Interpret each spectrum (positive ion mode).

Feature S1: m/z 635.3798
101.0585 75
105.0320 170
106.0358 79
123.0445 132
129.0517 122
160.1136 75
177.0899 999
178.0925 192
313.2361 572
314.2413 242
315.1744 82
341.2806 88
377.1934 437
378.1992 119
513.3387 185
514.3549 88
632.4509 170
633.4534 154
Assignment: Composition C35H55O10+; not identified further. This ion alone may not settle the call. RT = 8.0 min

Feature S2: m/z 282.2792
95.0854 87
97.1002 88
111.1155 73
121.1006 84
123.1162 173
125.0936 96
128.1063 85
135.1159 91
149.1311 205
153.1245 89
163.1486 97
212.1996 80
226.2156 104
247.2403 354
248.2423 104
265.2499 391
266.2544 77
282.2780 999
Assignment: Composition C18H36NO+; not identified further. RT = 7.2 min

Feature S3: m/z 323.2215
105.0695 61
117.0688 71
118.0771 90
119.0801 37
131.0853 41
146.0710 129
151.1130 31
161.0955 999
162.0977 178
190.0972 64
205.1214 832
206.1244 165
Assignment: Likely formula C19H30O4 ([M+H]+, ion C19H31O4+). RT = 6.7 min.
Ranked candidates for C19H30O4 [M+H]+: CCCCOCCOCCOC(=O)c1ccc(C(C)(C)C)cc1 (in silico) 0.21; something else 0.79

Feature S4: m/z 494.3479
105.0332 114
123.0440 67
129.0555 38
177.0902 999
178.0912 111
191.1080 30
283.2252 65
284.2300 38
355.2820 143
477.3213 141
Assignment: Likely formula C28H44O6 ([M+NH4]+, ion C28H48NO6+). RT = 8.2 min

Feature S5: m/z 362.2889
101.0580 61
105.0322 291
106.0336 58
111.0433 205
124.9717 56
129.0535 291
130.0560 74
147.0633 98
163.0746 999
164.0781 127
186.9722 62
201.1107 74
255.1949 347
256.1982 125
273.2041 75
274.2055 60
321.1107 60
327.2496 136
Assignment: Likely formula C19H36O5 ([M+NH4]+, ion C19H40NO5+). Likely class: Fatty Acyls. RT = 6.3 min

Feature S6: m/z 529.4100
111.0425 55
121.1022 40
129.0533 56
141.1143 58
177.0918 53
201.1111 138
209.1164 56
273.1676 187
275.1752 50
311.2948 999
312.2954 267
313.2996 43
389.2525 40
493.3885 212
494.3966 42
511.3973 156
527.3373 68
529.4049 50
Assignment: Likely formula C30H56O7 ([M+H]+, ion C30H57O7+). RT = 8.6 min

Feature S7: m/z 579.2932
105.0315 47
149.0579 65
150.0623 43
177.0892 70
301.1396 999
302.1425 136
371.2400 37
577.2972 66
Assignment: Composition C32H44NaO8+; not identified further. RT = 6.3 min

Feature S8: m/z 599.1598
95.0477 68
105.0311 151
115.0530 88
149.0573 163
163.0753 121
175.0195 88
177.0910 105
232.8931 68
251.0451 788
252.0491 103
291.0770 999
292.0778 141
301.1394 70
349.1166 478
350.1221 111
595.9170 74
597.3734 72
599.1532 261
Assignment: Likely formula C30H32O9P2 ([M+H]+, ion C30H33O9P2+). Likely class: Organic phosphoric acids and derivatives. RT = 6.4 min.
Ranked candidates for C30H32O9P2 [M+H]+: CC(COP(=O)(Oc1ccccc1)Oc1ccccc1)OC(C)COP(=O)(Oc1ccccc1)Oc1ccccc1 0.15; O=P(OCCCOCCCOP(=O)(Oc1ccccc1)Oc1ccccc1)(Oc1ccccc1)Oc1ccccc1 (in silico) 0.06; CC(COCC(C)OP(=O)(Oc1ccccc1)Oc1ccccc1)OP(=O)(Oc1ccccc1)Oc1ccccc1 (in silico) 0.03; something else 0.76

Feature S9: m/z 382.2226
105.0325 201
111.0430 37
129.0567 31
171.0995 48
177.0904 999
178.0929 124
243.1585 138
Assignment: Likely formula C20H28O6 ([M+NH4]+, ion C20H32NO6+). RT = 6.2 min

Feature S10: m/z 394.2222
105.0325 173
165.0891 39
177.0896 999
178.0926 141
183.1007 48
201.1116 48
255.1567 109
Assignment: Likely formula C21H28O6 ([M+NH4]+, ion C21H32NO6+). RT = 6.3 min

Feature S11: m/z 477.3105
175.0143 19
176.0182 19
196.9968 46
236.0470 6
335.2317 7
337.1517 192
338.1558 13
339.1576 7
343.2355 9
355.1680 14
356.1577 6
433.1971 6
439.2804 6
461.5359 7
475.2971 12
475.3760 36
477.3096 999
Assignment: Likely formula C26H47O4P ([M+Na]+, ion C26H47NaO4P+). RT = 8.8 min.
Ranked candidates for C26H47O4P [M+Na]+: bis(8-methylnonyl) phenyl phosphate, CC(C)CCCCCCCOP(=O)(OCCCCCCCC(C)C)Oc1ccccc1 0.41; didecyl phenyl phosphate, CCCCCCCCCCOP(=O)(OCCCCCCCCCC)Oc1ccccc1 0.22; (4-hydroxyphenyl) bis(8-methylnonyl) phosphite, CC(C)CCCCCCCOP(OCCCCCCCC(C)C)Oc1ccc(O)cc1 0.05; something else 0.32

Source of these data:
Source: Homo sapiens
Mass spectrometer: maXis
Preparation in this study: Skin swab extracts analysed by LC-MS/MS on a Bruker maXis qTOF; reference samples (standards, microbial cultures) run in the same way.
Sample metadata: material: skin swab
Data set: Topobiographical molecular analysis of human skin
